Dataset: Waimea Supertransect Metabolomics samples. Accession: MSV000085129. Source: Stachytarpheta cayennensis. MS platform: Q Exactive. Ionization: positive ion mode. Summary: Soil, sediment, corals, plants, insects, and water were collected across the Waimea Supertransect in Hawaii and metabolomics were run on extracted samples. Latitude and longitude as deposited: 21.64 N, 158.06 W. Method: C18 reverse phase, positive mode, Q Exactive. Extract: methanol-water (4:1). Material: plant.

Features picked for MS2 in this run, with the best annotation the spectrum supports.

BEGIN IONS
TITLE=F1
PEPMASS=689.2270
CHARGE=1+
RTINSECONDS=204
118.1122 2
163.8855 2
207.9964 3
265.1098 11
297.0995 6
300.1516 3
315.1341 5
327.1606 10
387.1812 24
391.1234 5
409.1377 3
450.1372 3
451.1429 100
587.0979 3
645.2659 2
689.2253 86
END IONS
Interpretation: No confident match or formula.

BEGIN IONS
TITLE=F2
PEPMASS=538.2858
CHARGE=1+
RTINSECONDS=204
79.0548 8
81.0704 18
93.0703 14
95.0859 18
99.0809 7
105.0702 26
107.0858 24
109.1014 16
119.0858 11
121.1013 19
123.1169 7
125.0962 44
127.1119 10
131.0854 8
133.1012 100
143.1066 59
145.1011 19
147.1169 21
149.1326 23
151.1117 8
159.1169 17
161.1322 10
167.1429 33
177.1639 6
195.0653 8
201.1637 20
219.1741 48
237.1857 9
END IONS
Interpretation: C24H44NO12+; most likely C24H40O12 as [M+NH4]+. No structure assigned.

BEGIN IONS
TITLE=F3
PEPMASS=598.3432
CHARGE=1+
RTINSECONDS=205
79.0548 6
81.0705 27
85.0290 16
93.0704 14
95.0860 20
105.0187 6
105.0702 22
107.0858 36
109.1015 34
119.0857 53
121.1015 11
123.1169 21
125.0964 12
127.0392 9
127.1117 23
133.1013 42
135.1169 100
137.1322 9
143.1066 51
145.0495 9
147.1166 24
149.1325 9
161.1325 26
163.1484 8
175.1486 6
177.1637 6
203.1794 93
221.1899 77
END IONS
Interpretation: C27H52NO13+; most likely C27H48O13 as [M+NH4]+. No structure assigned.

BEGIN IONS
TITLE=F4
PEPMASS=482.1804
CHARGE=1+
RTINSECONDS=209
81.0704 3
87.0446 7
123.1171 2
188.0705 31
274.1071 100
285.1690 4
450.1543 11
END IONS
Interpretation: Formula C26H27NO8 ([M+H]+), rings plus double bonds: 14. No structure assigned.

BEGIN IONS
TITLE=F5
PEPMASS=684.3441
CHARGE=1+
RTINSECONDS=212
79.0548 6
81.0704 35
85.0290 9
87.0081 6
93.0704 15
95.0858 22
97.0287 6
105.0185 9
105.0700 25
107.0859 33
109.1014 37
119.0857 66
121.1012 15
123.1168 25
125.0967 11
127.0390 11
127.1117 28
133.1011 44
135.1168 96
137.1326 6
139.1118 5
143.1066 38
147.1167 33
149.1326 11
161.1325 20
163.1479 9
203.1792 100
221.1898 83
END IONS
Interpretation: C30H54NO16+; most likely C30H50O16 as [M+NH4]+. No structure assigned.

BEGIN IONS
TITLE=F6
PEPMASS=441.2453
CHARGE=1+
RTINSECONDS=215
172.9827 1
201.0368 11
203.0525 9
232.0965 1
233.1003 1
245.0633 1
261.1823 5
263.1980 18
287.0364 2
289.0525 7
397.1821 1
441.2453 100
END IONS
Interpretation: C21H38NaO8+; most likely C21H38O8 as [M+Na]+. No structure assigned.

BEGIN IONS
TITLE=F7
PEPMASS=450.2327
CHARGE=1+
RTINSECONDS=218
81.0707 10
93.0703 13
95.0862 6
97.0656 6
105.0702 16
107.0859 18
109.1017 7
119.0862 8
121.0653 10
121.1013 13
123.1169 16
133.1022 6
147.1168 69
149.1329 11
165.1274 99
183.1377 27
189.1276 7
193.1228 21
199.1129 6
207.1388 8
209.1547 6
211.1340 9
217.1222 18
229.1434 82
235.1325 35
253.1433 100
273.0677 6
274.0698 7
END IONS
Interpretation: C20H36NO10+; most likely C20H32O10 as [M+NH4]+. No structure assigned.

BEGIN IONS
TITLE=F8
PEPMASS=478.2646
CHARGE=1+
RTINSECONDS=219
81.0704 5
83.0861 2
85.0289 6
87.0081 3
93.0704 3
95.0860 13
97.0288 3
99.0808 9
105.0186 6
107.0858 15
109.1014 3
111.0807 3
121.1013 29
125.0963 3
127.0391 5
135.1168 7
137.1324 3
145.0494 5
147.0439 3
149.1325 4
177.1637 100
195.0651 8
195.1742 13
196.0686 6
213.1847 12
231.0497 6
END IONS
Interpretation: C22H40NO10+; most likely C22H36O10 as [M+NH4]+. No structure assigned.
